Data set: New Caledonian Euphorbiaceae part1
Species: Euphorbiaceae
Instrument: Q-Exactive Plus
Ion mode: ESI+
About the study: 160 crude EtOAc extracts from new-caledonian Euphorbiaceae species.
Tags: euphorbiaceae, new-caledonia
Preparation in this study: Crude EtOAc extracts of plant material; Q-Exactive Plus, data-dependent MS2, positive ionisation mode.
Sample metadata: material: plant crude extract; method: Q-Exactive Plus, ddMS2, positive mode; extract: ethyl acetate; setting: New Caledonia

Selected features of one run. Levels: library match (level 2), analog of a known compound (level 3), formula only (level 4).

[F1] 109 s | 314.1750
58.0658[43.58] C3H8N+ dimethyliminium|107.0494[68.07] C7H7O+ hydroxybenzyl|108.0530[2.61]|114.0913[2.75]|121.0649[5.74] C8H9O+ methoxybenzyl|137.0596[9.13] C8H9O2+ (C11H15NO lost)|143.0490[15.30] C10H7O+ (C9H17NO2 lost)|145.0647[8.62] C10H9O+ (C9H15NO2 lost)|151.0753[3.52] C9H11O2+ (C10H13NO lost)|175.0752[11.85] C11H11O2+ (C8H13NO lost)|194.1175[2.92]|218.8684[2.82]|237.0906[7.79] C16H13O2+ (C3H11NO lost)|239.1061[3.07] C16H15O2+ (C3H9NO lost)|269.1171[33.03] C17H17O3+ (C2H7N lost)|270.1199[2.43]|271.1324[8.01] C17H19O3+ (C2H5N lost)|314.1748[100.00] C19H24NO3+ precursor
-> [M]+ of Lotusine (C19H24NO3); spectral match. COc1cc2c(cc1O)CC[N+](C)(C)C2Cc1ccc(O)cc1

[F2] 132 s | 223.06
62.0191[9.03]|83.0495[5.05]|90.9480[1.20]|93.0701[1.92]|95.0858[1.71]|107.0493[5.40] C7H7O+ (C4H4O4 lost)|111.0806[3.79]|121.0650[1.78]|135.0441[3.70] C8H7O2+ (C3H4O3 lost)|139.0754[2.28]|147.0804[0.81]|155.9747[2.38]|159.1170[1.69]|162.0305[3.63] C9H6O3+•|163.0387[12.35] C9H7O3+ (C2H4O2 lost)|165.0907[2.43]|177.1270[1.36]|177.9563[1.79]|179.0340[2.83] C9H7O4+ (C2H4O lost)|181.1223[1.99]|187.1115[2.33]|190.0259[21.24] C10H6O4+•|191.0309[2.08]|195.0648[2.57] C10H11O4+ (CO lost)|205.1223[2.23]|207.0286[2.89] C10H7O5+ (CH4 lost)|208.0364[22.77] C10H8O5+•|223.0599[100.00] C11H11O5+ precursor
-> Tentative: Isofraxidin (C11H10O5, [M+H]+), COc1cc2ccc(=O)oc2c(OC)c1O, or a close isomer. Alternative with the same formula: Fraxidin (COc1cc2ccc(=O)oc2c(O)c1OC).

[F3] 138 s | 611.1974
57.0342[5.18] C3H5O+|69.0342[7.48] C4H5O+|71.0497[50.59] C4H7O+|85.0289[54.83] C4H5O2+|129.0547[8.65] C6H9O3+|151.0757[3.68] C9H11O2+|153.0181[39.06] C7H5O4+|165.0178[3.89] C8H5O4+|171.0288[7.40]|177.0546[41.19] C10H9O3+|179.0340[9.75] C9H7O4+|195.0289[37.45] C9H7O5+|219.0290[18.36] C11H7O5+|245.0443[14.53] C13H9O5+|261.0401[4.71] C13H9O6+|263.0548[18.88] C13H11O6+|285.0751[3.59] C16H13O5+|303.0862[100.00] C16H15O6+|304.0896[8.19]|315.0855[4.51] C17H15O6+|327.0855[3.73] C18H15O6+
-> [M+H]+ of Hesperidin (C28H34O15); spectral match. C1(O)C(Oc2cc(O)c3c(c2)OC(c2ccc(OC)c(O)c2)CC3=O)OC(COC2OC(C)C(O)C(O)C2O)C(O)C1O A positional isomer or stereoisomer could give the same spectrum.

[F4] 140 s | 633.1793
79.0720[3.88]|122.0813[4.44]|175.0018[4.51]|315.0706[4.60]|325.0684[23.44] C16H14NaO6+|331.1002[100.00] C12H20NaO9+|332.1047[7.22]|337.0524[31.13] C13H14NaO9+|406.2865[3.85]|416.7716[4.64]|483.1125[46.12]|487.1223[6.95] C22H24NaO11+ (C6H10O4 lost)|539.6311[4.40]|633.1797[82.91] C28H34NaO15+ precursor
-> [M+Na]+, C28H34O15, COc1ccc(C2CC(=O)c3c(O)cc(OC4OC(COC5OC(C)C(O)C(O)C5O)C(O)C(O)C4O)cc3O2)cc1O, Hesperidin [level 2] Regioisomers cannot be ruled out by MS2.

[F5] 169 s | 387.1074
103.0545[9.05] C8H7+|118.0414[4.60]|131.0490[28.71] C9H7O+|132.0573[5.96]|148.0517[5.62]|149.0232[4.92] C8H5O3+|149.0595[3.54] C9H9O2+|160.0517[7.75]|161.0595[3.88] C10H9O2+|163.0752[4.60]|167.0702[5.07] C9H11O3+|173.0595[5.75] C11H9O2+|176.0466[13.26] C10H8O3+•|177.0188[3.97]|177.0543[10.49] C10H9O3+|178.0622[10.38] C10H10O3+•|179.0336[25.27] C9H7O4+|180.0780[4.84]|191.0700[100.00] C11H11O3+ (C9H8O5 lost)|192.0776[36.99] C11H12O3+•|369.0964[5.04] C20H17O7+ (H2O lost)
-> [M+H]+ of C20H18O8. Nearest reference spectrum Moluccanin, COc1cc(C2Oc3cc4oc(=O)ccc4cc3OC2CO)cc(OC)c1O; the fit is partial, so an isomer is as likely.

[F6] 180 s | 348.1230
304.0964[24.90] C19H14NO3+ (C2H4O lost)|305.0997[2.47]|315.0883[5.12]|316.0951[3.94]|318.0756[16.61] C19H12NO4+ (C2H6 lost)|319.0823[2.11]|332.0915[45.90] C20H14NO4+ (CH4 lost)|333.0991[60.01] C20H15NO4+•|334.1024[5.80]|348.1227[100.00] C21H18NO4+ precursor
-> C21H18NO4, seen as [M]+. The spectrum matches Chelerythrine, COc1ccc2c(c[n+](C)c3c4cc5c(cc4ccc23)OCO5)c1OC (MSI level 2). Belongs to Alkaloids and derivatives / Benzophenanthridine alkaloids.

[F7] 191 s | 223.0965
55.0186[100.00] C3H3O+ (C9H12O3 lost)|64.0794[5.30]|69.0342[3.42]|133.0648[6.96] C9H9O+ (C3H6O3 lost)|148.0519[4.27]|149.0597[3.38] C9H9O2+ (C3H6O2 lost)|152.0468[7.76]|160.0518[6.26]|161.0598[7.87] C10H9O2+ (C2H6O2 lost)|162.0676[3.65]|163.0753[40.67] C10H11O2+ (C2H4O2 lost)|164.0822[4.14]|165.0543[6.37] C9H9O3+ (C3H6O lost)|167.0702[15.80] C9H11O3+ (piece *c1cc(OC)c(OC)c(OC)c1)|176.0468[4.75]|177.0546[18.99] C10H9O3+ feruloyl acylium|178.0618[4.53]|179.0702[5.88]|180.0779[16.06] C10H12O3+•|190.0625[18.96] C11H10O3+•|191.0701[69.48] C11H11O3+ (CH4O lost)|192.0779[92.77] C11H12O3+•|193.0824[8.37]|195.0648[3.70]|195.1016[12.14] C11H15O3+ (CO lost)|205.0859[20.34] C12H13O3+ (H2O lost)|208.0728[9.41]|223.0964[14.60] C12H15O4+ precursor
-> [M+H]+ of 3,4,5-trimethoxycinnamic aldehyde (C12H14O4); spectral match. COc1cc(C=CC=O)cc(OC)c1OC

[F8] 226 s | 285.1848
81.0703[1.34] C6H9+|83.0856[0.95]|93.0702[1.12] C7H9+ (C12H16O2 lost)|95.0493[0.94]|95.0860[3.83] C7H11+ (C12H14O2 lost)|107.0854[2.62] C8H11+ (C11H14O2 lost)|109.1016[0.97] C8H13+ (C11H12O2 lost)|121.0648[26.15] C8H9O+ (C11H16O lost)|131.0854[1.04]|133.1009[1.55]|135.0804[1.22] C9H11O+ (C10H14O lost)|145.1012[1.34] C11H13+ (C8H12O2 lost)|147.1169[1.37] C11H15+ (C8H10O2 lost)|159.0799[1.21]|159.1159[2.60]|163.1118[1.47]|171.0803[3.41] C12H11O+ (C7H14O lost)|173.0963[1.17] C12H13O+ (C7H12O lost)|185.0958[1.32]|197.0963[1.53]|199.1115[1.46]|211.1114[2.97]|213.1273[6.36]|225.1264[1.01]|233.8987[0.99]|239.1429[1.59]|267.1743[7.12] C19H23O+ (H2O lost)|285.1846[100.00] C19H25O2+ precursor
-> C19H24O2, [M+H]+: Androsta-1,4-Dien-3,17-Dione or an isomer (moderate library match). C1CC2(C)C(=O)CCC2C2CCC3=CC(=O)C=CC3(C)C12

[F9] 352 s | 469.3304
64.0951[34.79]|69.0705[26.39] C5H9+|95.0862[44.82] C7H11+|107.0859[37.45] C8H11+|109.1012[37.92] C8H13+|119.0858[52.98] C9H11+|121.1014[43.60]|133.1013[61.82]|135.0804[35.86] C9H11O+|135.1169[36.87]|147.1171[31.27] C11H15+|149.0963[58.98] C10H13O+|159.1167[36.57] C12H15+|161.0956[26.71] C11H13O+|161.1329[31.91] C12H17+|173.1328[26.66] C13H17+|175.1118[40.99] C12H15O+|175.1480[48.17] C13H19+|187.1483[26.17] C14H19+|189.1637[55.32] C14H21+|199.1481[35.94] C15H19+|201.1638[53.56] C15H21+|203.1433[41.55] C14H19O+|217.1587[76.76] C15H21O+|233.1904[100.00] C16H25O+|245.1540[39.87] C16H21O2+|263.1645[50.49] C16H23O3+|451.3229[27.69] C30H43O3+ (H2O lost)
-> Level 4: C30H44O4 | [M+H]+.

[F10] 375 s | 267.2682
55.0550[20.36] C4H7+|57.0706[32.54] C4H9+|67.0548[23.82] C5H7+|69.0705[60.16] C5H9+ (C13H26O lost)|71.0497[11.72] C4H7O+ (C14H28 lost)|71.0861[23.57] C5H11+ (C13H24O lost)|81.0704[73.63] C6H9+ (C12H26O lost)|83.0860[58.06] C6H11+ (C12H24O lost)|85.1015[7.72] C6H13+ (C12H22O lost)|95.0858[100.00] C7H11+ (C11H24O lost)|96.0892[3.37]|97.1016[35.38] C7H13+ (C11H22O lost)|109.1014[82.42] C8H13+ (C10H22O lost)|110.1050[5.11]|111.1170[15.92] C8H15+ (C10H20O lost)|123.1169[47.51] C9H15+ (C9H20O lost)|137.1322[12.36] C10H17+ (C8H18O lost)|194.0090[26.95]|203.8810[6.49]|220.8830[7.18]|243.0322[3.88]|244.0502[20.64]|245.0471[19.20]
-> [M+H]+ of FOH 18:2, C18H34O; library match, given at the level the spectrum supports. Compound class: fatty alcohol.

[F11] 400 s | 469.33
69.0705[22.22] C5H9+|81.0705[40.84] C6H9+|83.0860[20.06] C6H11+|89.0602[100.00]|95.0859[89.01] C7H11+|105.0702[24.52] C8H9+|107.0859[30.44] C8H11+|109.1015[46.66] C8H13+|119.0856[51.61] C9H11+|121.1015[42.29]|123.1171[21.84] C9H15+|133.0859[31.20]|133.1011[30.83]|135.1169[39.70]|145.1012[20.72] C11H13+|147.1167[30.57] C11H15+|149.1326[25.73] C11H17+|161.1326[23.79] C12H17+|173.1322[20.76] C13H17+|175.1481[41.19] C13H19+|177.1638[20.20] C13H21+|187.1482[44.21] C14H19+|189.1638[52.34] C14H21+|201.1644[19.34] C15H21+|205.1589[20.72] C14H21O+|207.1744[26.17] C14H23O+|217.1585[58.20] C15H21O+|233.1536[87.45] C15H21O2+
-> Level 4: C30H44O4 | [M+H]+.

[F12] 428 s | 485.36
69.0704[17.50] C5H9+|81.0703[22.77] C6H9+|83.0859[12.87] C6H11+|93.0702[14.87] C7H9+|95.0858[45.73] C7H11+|105.0701[12.05] C8H9+|107.0858[30.10] C8H11+|109.1014[29.66] C8H13+|119.0856[24.88] C9H11+|121.1013[31.47]|123.1169[16.63] C9H15+|133.1011[28.54]|135.1167[16.91]|147.1166[20.12] C11H15+|149.0962[35.55] C10H13O+|149.1322[16.02] C11H17+|161.1324[21.63] C12H17+|163.1481[14.56] C12H19+|175.1480[37.33] C13H19+|177.1638[29.05] C13H21+|187.1479[19.76] C14H19+|189.1636[67.58] C14H21+|201.1639[16.24] C15H21+|203.1793[100.00] C15H23+|204.1827[10.25]|205.1587[14.62] C14H21O+|217.1593[10.54] C15H21O+|221.1535[12.30] C14H21O2+
-> Formula C31H48O4 ([M+H]+), rings plus double bonds: 8. No structure assigned.

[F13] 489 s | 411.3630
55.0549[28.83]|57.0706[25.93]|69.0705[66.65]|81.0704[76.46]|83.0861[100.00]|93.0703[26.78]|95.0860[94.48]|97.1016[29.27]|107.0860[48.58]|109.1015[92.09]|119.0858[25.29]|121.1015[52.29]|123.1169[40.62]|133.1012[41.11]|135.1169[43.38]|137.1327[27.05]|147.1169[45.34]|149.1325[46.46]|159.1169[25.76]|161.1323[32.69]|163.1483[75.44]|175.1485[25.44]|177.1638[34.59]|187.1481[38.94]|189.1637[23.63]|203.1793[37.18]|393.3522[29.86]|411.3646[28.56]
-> No confident match or formula.

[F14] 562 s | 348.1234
304.0971[26.51] C19H14NO3+ (C2H4O lost)|305.1010[2.89]|315.0898[5.76]|316.0970[4.17]|318.0766[17.77] C19H12NO4+ (C2H6 lost)|319.0791[2.80]|332.0923[42.41] C20H14NO4+ (CH4 lost)|333.0997[62.94] C20H15NO4+•|334.1040[5.32]|348.1226[100.00] C21H18NO4+ precursor
-> Level 2: Chelerythrine | C21H18NO4 | [M]+ | COc1ccc2c(c[n+](C)c3c4cc5c(cc4ccc23)OCO5)c1OC
